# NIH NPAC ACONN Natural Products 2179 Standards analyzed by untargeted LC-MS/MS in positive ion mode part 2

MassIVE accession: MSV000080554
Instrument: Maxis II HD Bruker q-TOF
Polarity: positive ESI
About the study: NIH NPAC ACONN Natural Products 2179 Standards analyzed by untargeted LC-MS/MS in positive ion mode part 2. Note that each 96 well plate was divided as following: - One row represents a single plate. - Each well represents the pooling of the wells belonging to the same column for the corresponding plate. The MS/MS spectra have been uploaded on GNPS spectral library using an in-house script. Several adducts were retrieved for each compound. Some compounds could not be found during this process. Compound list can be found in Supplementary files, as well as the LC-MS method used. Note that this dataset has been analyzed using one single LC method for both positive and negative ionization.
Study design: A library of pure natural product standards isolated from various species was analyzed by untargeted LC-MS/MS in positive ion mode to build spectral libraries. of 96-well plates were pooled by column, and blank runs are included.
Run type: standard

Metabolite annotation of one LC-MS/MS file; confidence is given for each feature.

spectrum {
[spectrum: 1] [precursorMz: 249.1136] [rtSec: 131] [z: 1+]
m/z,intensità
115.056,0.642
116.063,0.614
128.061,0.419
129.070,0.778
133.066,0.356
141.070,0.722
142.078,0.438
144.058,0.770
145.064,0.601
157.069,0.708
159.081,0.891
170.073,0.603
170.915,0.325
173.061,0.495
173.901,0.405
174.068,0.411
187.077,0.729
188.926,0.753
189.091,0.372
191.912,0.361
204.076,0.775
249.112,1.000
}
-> Composition C14H17O4+; not identified further.

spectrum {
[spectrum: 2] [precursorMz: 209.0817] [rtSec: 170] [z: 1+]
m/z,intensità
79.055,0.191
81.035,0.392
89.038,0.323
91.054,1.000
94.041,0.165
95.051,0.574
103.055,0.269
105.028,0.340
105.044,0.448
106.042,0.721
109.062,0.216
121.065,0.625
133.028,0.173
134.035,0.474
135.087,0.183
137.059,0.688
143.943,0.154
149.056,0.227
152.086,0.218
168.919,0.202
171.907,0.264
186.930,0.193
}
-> Composition C11H13O4+; not identified further.

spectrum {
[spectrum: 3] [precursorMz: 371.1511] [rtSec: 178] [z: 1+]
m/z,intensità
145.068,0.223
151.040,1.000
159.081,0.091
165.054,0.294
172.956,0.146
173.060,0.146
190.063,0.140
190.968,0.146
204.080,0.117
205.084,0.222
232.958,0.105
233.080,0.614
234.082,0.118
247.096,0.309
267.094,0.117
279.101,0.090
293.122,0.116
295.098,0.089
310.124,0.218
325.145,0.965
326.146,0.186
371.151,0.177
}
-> Composition C21H23O6+; not identified further.

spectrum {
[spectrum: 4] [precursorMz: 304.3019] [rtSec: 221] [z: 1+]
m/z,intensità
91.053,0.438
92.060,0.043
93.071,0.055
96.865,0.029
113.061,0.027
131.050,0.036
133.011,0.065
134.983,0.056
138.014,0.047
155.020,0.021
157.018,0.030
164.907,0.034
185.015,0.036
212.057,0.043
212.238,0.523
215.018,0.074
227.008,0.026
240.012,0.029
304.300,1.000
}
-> Composition C21H38N+; not identified further. Likely class: Benzene and substituted derivatives.
